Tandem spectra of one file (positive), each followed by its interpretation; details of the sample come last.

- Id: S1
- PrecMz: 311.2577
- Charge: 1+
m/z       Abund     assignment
81.0705   0.352     C6H9+
93.0705   0.241     C7H9+
95.0860   0.458     C7H11+
107.0860  0.191     C8H11+
109.1014  0.299     C8H13+
121.1015  0.397     C9H13+
133.1010  0.174     C10H13+
135.1170  0.277     C10H15+
275.2375  0.259     C19H31O+ (loss of 2 H2O)
293.2475  1.000     C19H33O2+ (loss of H2O)
Interpretation: Level 3: related to FA 20:2, with +O -CH2 (+1.9793 Da). Formula C19H34O3, [M+H]+. The formula is firmer than the structure. RT 643 s.

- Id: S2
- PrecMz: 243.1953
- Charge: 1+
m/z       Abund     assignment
81.0705   0.169     C6H9+
95.0861   0.272     C7H11+
97.1017   0.107     C7H13+
109.1016  0.250     C8H13+
123.1170  0.130     C9H15+
175.1483  0.152     C13H19+ (loss of CH8O3)
183.1744  1.000     C12H23O+ (loss of C2H4O2)
189.1638  0.126     C14H21+ (loss of 3 H2O)
211.1693  0.275     C13H23O2+ (loss of CH4O)
243.1960  0.205     precursor
Interpretation: Composition C14H27O3+; not identified further. Confidence 1.00. RT 631 s.

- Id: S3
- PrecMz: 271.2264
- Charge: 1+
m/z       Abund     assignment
81.0705   0.456     C6H9+
83.0861   0.363     C6H11+
95.0860   0.799     C7H11+
97.1016   0.347     C7H13+
109.1015  0.539     C8H13+
121.1014  0.232     C9H13+
123.1170  0.252     C9H15+
193.1951  0.196     C14H25+ (loss of C2H6O3)
203.1795  0.249     C15H23+ (loss of CH8O3)
257.2111  1.000     C15H29O3+ (loss of CH2)
Interpretation: Composition C16H31O3+; not identified further. Confidence 1.00. RT 642 s.

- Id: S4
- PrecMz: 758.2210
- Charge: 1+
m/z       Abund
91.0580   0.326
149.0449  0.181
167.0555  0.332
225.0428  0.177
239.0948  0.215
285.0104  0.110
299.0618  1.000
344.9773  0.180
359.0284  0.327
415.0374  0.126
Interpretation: Not annotated. RT 658 s.

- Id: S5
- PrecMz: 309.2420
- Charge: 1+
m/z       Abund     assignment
81.0705   0.089     C6H9+
95.0860   0.141     C7H11+
123.0807  0.060     C8H11O+
135.1169  0.099     C10H15+
137.0962  0.074     C9H13O+
147.1168  0.058     C11H15+
231.2108  0.086     C17H27+ (loss of C2H6O3)
249.2213  0.310     C17H29O+ (loss of C2H4O2)
259.2054  0.060
277.2161  1.000     C18H29O2+ (loss of CH4O)
Interpretation: Composition C19H33O3+; not identified further. Confidence 0.99. RT 650 s.

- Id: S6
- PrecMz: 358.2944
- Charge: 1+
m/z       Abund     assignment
81.0705   0.066     C6H9+
90.0555   0.250
95.0861   0.107     C7H11+
107.0859  0.059     C8H11+
121.1014  0.103     C9H13+
135.1168  0.082     C10H15+
263.2369  0.177     C18H31O+ (loss of C2H9NO3)
291.2318  1.000     C19H31O2+ (loss of CH9NO2)
309.2426  0.060     C19H33O3+ (loss of CH7NO)
327.2516  0.083
Interpretation: Composition C20H40NO4+; not identified further. Confidence 1.00. RT 654 s.

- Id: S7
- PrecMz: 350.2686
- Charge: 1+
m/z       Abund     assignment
85.1018   0.113     C6H13+
87.0446   0.065     C4H7O2+
89.0603   0.233
103.0757  0.070     C5H11O2+
107.0707  0.052     C4H11O3+
117.0549  1.000     C5H9O3+
119.0704  0.035
133.0860  0.050
151.0965  0.197
179.0914  0.149
Interpretation: Composition C21H36NO3+; not identified further. Confidence 0.93. RT 659 s.

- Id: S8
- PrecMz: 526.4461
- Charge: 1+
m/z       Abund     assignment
81.0705   0.048     C6H9+
83.0862   0.075     C6H11+
90.0555   1.000     C3H8NO2+
95.0861   0.060     C7H11+
109.1013  0.091     C8H13+
121.1013  0.058     C9H13+
135.1170  0.072     C10H15+
149.1327  0.052     C11H17+
312.2534  0.481     C18H34NO3+
330.2634  0.201
Interpretation: Ion C31H60NO5+, likely [M+H]+ of C31H59NO5; structure open. Confidence 0.98. RT 673 s.

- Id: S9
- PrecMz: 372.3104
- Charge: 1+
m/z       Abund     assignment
81.0705   0.067     C6H9+
88.0761   0.033
95.0860   0.105     C7H11+
109.1015  0.072     C8H13+
121.1015  0.041     C9H13+
123.1170  0.040
277.2522  0.049
295.2631  0.269     C19H35O2+ (loss of C2H7NO2)
305.2474  0.142     C20H33O2+ (loss of CH9NO2)
323.2581  1.000     C20H35O3+ (loss of CH7NO)
Interpretation: Composition C21H42NO4+; not identified further. Confidence 1.00. RT 653 s.

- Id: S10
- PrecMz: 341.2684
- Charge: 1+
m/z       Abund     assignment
81.0705   0.160     C6H9+
93.0704   0.147     C7H9+
95.0496   0.142     C6H7O+
95.0861   0.187     C7H11+
107.0859  0.119     C8H11+
109.1015  0.137     C8H13+
121.1015  0.161     C9H13+
291.2317  1.000     C19H31O2+ (loss of CH6O2)
305.2117  0.127
309.2423  0.831     C19H33O3+ (loss of CH4O)
Interpretation: Ion C20H37O4+, likely [M+H]+ of C20H36O4; structure open. Confidence 0.95. RT 646 s.

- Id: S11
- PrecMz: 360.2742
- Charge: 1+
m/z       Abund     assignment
81.0705   0.179     C6H9+
95.0860   0.320     C7H11+
109.1016  0.177     C8H13+
111.0444  0.256     C6H7O2+
121.1015  0.195     C9H13+
251.2006  0.284     C16H27O2+
261.1849  0.479     C17H25O2+ (loss of C2H13NO3)
279.1955  0.689     C17H27O3+ (loss of C2H11NO2)
297.2061  1.000     C17H29O4+ (loss of C2H9NO)
311.2249  0.200
Interpretation: Ion C19H38NO5+, likely [M+NH4]+ of C19H34O5; structure open. Confidence 0.94. RT 636 s.

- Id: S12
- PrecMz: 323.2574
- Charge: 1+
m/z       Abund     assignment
81.0705   0.172     C6H9+
95.0860   0.207     C7H11+
109.1016  0.128     C8H13+
121.1013  0.117     C9H13+
135.1172  0.130     C10H15+
137.0959  0.103     C9H13O+
245.2261  0.098
263.2369  0.341     C18H31O+ (loss of C2H4O2)
291.2317  1.000     C19H31O2+ (loss of CH4O)
305.2477  0.163     C20H33O2+ (loss of H2O)
Interpretation: Composition C20H35O3+; not identified further. Confidence 1.00. RT 661 s.

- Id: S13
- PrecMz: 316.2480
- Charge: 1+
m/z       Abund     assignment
88.0763   0.122
106.0867  0.245
147.1169  0.062     C11H15+
203.1795  0.080     C15H23+
221.1901  0.195     C15H25O+ (loss of C2H9NO3)
249.1850  1.000     C16H25O2+ (loss of CH9NO2)
255.2320  0.050     C16H31O2+ (loss of CH3NO2)
267.1955  0.126     C16H27O3+ (loss of CH7NO)
281.2113  0.062     C17H29O3+ (loss of H2O + NH3)
285.2061  0.154     C16H29O4+ (loss of CH5N)
Interpretation: Composition C17H34NO4+; not identified further. Confidence 1.00. RT 620 s.

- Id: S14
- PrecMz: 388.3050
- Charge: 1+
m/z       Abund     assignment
81.0705   0.302     C6H9+
95.0859   0.408     C7H11+
109.1015  0.387     C8H13+
111.0443  0.183     C6H7O2+
121.1014  0.202     C9H13+
279.2315  0.260
289.2161  0.743     C19H29O2+ (loss of C2H13NO3)
307.2267  1.000     C19H31O3+ (loss of C2H11NO2)
325.2371  0.940
339.2530  0.188     C20H35O4+ (loss of CH7NO)
Interpretation: Ion C21H42NO5+, likely [M+NH4]+ of C21H38O5; structure open. Confidence 0.97. RT 655 s.

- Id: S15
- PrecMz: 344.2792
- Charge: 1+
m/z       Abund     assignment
81.0705   0.095     C6H9+
93.0704   0.119     C7H9+
107.0859  0.094     C8H11+
121.1014  0.217     C9H13+
135.1170  0.145     C10H15+
231.2106  0.113     C17H27+
249.2213  0.099     C17H29O+ (loss of C2H9NO3)
277.2162  0.707     C18H29O2+ (loss of CH9NO2)
295.2266  0.153     C18H31O3+ (loss of CH7NO)
313.2373  1.000     C18H33O4+ (loss of CH5N)
Interpretation: Composition C19H38NO4+; not identified further. Confidence 1.00. RT 650 s.

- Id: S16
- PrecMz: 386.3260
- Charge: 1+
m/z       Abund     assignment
81.0705   0.181     C6H9+
87.0447   0.275     C4H7O2+
95.0860   0.255     C7H11+
121.0650  0.284     C8H9O+
121.1015  0.238     C9H13+
135.1170  0.198     C10H15+
177.1275  0.395     C12H17O+
207.1018  0.679
319.2632  1.000     C21H35O2+ (loss of CH9NO2)
355.2846  0.290     C21H39O4+ (loss of CH5N)
Interpretation: Composition C22H44NO4+; not identified further. Confidence 1.00. RT 671 s.

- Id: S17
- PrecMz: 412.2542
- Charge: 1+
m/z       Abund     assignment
81.0705   0.140     C6H9+
83.0861   0.146     C6H11+
99.0809   0.124     C6H11O+
103.0394  0.474     C4H7O3+
123.1171  0.362     C9H15+
155.1431  0.992     C10H19O+
173.1536  0.157     C10H21O2+
185.1537  1.000     C11H21O2+
203.1642  0.093     C11H23O3+
215.1641  0.148     C12H23O3+
Interpretation: Ion C18H38NO9+, likely [M+NH4]+ of C18H34O9; structure open. Confidence 0.96. RT 622 s.

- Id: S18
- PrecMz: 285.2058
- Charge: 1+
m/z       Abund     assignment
81.0705   0.592     C6H9+
83.0861   0.542     C6H11+
95.0860   1.000     C7H11+
109.1015  0.606     C8H13+
121.1013  0.585     C9H13+
203.1067  0.713
225.1282  0.469
239.1796  0.464
249.1853  0.543     C16H25O2+ (loss of 2 H2O)
267.1746  0.503
Interpretation: Composition C16H29O4+; not identified further. Confidence 1.00. RT 629 s.

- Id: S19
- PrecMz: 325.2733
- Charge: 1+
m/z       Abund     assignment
81.0705   0.123     C6H9+
95.0860   0.194     C7H11+
107.0860  0.080     C8H11+
109.1015  0.148     C8H13+
121.1014  0.089     C9H13+
123.1169  0.069     C9H15+
135.1170  0.090     C10H15+
149.1327  0.074     C11H17+
289.2523  0.091
307.2632  1.000     C20H35O2+ (loss of H2O)
Interpretation: Level 3: related to FA 18:2;O, with +C2H4 (+28.0313 Da). That gives C20H36O3 ([M+H]+). The scaffold is a hypothesis. RT 647 s.

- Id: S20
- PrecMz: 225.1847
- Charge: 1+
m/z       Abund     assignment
81.0705   0.906     C6H9+
83.0861   0.324     C6H11+
85.0654   0.374     C5H9O+
93.0704   0.271     C7H9+
95.0861   1.000     C7H11+
97.1017   0.388     C7H13+
99.0808   0.333     C6H11O+
109.1016  0.930     C8H13+
123.1172  0.411     C9H15+
133.1011  0.322
Interpretation: Composition C14H25O2+; not identified further. Confidence 1.00. RT 631 s.

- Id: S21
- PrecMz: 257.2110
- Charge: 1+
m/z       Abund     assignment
81.0705   0.751     C6H9+
83.0861   0.321     C6H11+
95.0861   1.000     C7H11+
97.1017   0.433     C7H13+
109.1016  0.843     C8H13+
123.1171  0.592     C9H15+
179.1795  0.459     C13H23+ (loss of C2H6O3)
189.1638  0.531     C14H21+ (loss of CH8O3)
207.1745  0.376     C14H23O+ (loss of CH6O2)
243.1955  0.454     C14H27O3+ (loss of CH2)
Interpretation: Ion C15H29O3+, likely [M+H]+ of C15H28O3; structure open. Confidence 0.95. RT 633 s.
Structure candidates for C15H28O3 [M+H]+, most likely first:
  15% methyl 12-oxotetradecanoate, CCC(=O)CCCCCCCCCCC(=O)OC
  85% not listed

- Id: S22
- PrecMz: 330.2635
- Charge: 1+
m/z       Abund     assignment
93.0703   0.096     C7H9+
95.0861   0.088     C7H11+
103.0394  0.106     C4H7O3+
121.1015  0.182     C9H13+
135.1169  0.112     C10H15+
217.1952  0.119     C16H25+
235.2057  0.107     C16H27O+ (loss of C2H9NO3)
263.2006  0.625     C17H27O2+ (loss of CH9NO2)
281.2110  0.198     C17H29O3+ (loss of CH7NO)
299.2217  1.000     C17H31O4+ (loss of CH5N)
Interpretation: Composition C18H36NO4+; not identified further. Confidence 1.00. RT 640 s.

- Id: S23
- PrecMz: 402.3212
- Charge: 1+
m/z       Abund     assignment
81.0705   0.630     C6H9+
95.0860   0.677     C7H11+
109.1015  0.516     C8H13+
121.1014  0.278     C9H13+
123.1170  0.296     C9H15+
275.2369  0.491     C19H31O+
303.2318  0.692     C20H31O2+ (loss of C2H13NO3)
307.2631  1.000     C20H35O2+ (loss of C2H9NO3)
321.2422  0.614
353.2686  0.281     C21H37O4+ (loss of CH7NO)
Interpretation: Ion C22H44NO5+, likely [M+NH4]+ of C22H40O5; structure open. Confidence 0.97. RT 656 s.

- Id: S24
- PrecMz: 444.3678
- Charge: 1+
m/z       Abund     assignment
81.0704   0.278     C6H9+
95.0860   0.309     C7H11+
109.1015  0.236     C8H13+
121.1013  0.208     C9H13+
135.1170  0.166     C10H15+
317.2844  0.165     C22H37O+
345.2786  0.708     C23H37O2+ (loss of C2H13NO3)
349.3099  0.136     C23H41O2+ (loss of C2H9NO3)
363.2894  1.000     C23H39O3+ (loss of C2H11NO2)
395.3161  0.330     C24H43O4+ (loss of CH7NO)
Interpretation: Ion C25H50NO5+, likely [M+NH4]+ of C25H46O5; structure open. Confidence 0.99. RT 678 s.

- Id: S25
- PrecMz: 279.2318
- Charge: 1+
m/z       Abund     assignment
81.0705   0.210     C6H9+
93.0703   0.136     C7H9+
95.0861   0.248     C7H11+
107.0859  0.148     C8H11+
109.1014  0.144     C8H13+
111.0808  0.127     C7H11O+
121.1014  0.143     C9H13+
135.1170  0.114     C10H15+
261.1855  0.098
279.2316  1.000     precursor
Interpretation: Composition C18H31O2+; not identified further. Confidence 1.00. RT 627 s.

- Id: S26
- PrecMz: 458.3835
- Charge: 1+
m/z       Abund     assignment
81.0704   0.212     C6H9+
95.0861   0.223     C7H11+
109.1015  0.168     C8H13+
121.1016  0.138     C9H13+
341.2836  0.115
349.3102  0.115     C23H41O2+
359.2945  0.538     C24H39O2+ (loss of C2H13NO3)
377.3050  1.000     C24H41O3+ (loss of C2H11NO2)
391.3202  0.103
409.3309  0.233
Interpretation: Ion C26H52NO5+, likely [M+NH4]+ of C26H48O5; structure open. Confidence 0.99. RT 686 s.

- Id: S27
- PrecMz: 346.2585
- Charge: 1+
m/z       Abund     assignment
81.0705   0.101     C6H9+
95.0860   0.164     C7H11+
109.1016  0.090     C8H13+
111.0443  0.125     C6H7O2+
121.1014  0.079     C9H13+
209.1900  0.223     C14H25O+
237.1850  0.147     C15H25O2+
265.1798  0.368     C16H25O3+ (loss of C2H11NO2)
283.1903  1.000     C16H27O4+ (loss of C2H9NO)
297.2076  0.141     C17H29O4+ (loss of CH7NO)
Interpretation: Ion C18H36NO5+, likely [M+NH4]+ of C18H32O5; structure open. Confidence 0.98. RT 630 s.

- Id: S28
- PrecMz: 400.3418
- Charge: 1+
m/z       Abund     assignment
81.0705   0.519     C6H9+
95.0860   0.635     C7H11+
109.1015  0.459     C8H13+
123.1170  0.338     C9H15+
135.1170  0.294     C10H15+
287.2731  0.404
305.2838  0.488     C21H37O+ (loss of C2H9NO3)
315.2684  0.257     C22H35O+ (loss of CH11NO3)
333.2789  0.602     C22H37O2+ (loss of CH9NO2)
351.2892  1.000     C22H39O3+ (loss of CH7NO)
Interpretation: Ion C23H46NO4+, likely [M+NH4]+ of C23H42O4; structure open. Confidence 0.99. RT 657 s.

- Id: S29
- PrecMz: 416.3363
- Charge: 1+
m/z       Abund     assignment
81.0705   0.290     C6H9+
95.0861   0.285     C7H11+
109.1015  0.221     C8H13+
121.1015  0.214     C9H13+
135.1170  0.172     C10H15+
289.2523  0.123
307.2637  0.122     C20H35O2+
317.2476  0.431     C21H33O2+ (loss of C2H13NO3)
335.2581  1.000     C21H35O3+ (loss of C2H11NO2)
367.2834  0.262
Interpretation: Ion C23H46NO5+, likely [M+NH4]+ of C23H42O5; structure open. Confidence 0.96. RT 662 s.

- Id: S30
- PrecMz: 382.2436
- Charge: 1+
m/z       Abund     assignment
81.0706   0.144     C6H9+
83.0862   0.152     C6H11+
99.0810   0.131     C6H11O+
103.0395  0.290     C4H7O3+
123.1171  0.298     C9H15+
155.1431  0.764     C10H19O+
173.1536  0.097     C10H21O2+
185.1538  1.000     C11H21O2+
203.1642  0.080     C11H23O3+
215.1642  0.096     C12H23O3+
Interpretation: Ion C17H36NO8+, likely [M+NH4]+ of C17H32O8; structure open. Confidence 0.96. RT 624 s.

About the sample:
Source given for the study: environmental samples
Acquired on: Q Exactive
Preparation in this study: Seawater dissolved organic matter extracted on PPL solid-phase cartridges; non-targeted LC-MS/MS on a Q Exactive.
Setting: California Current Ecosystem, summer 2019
Extract: PPL solid-phase extraction
Material: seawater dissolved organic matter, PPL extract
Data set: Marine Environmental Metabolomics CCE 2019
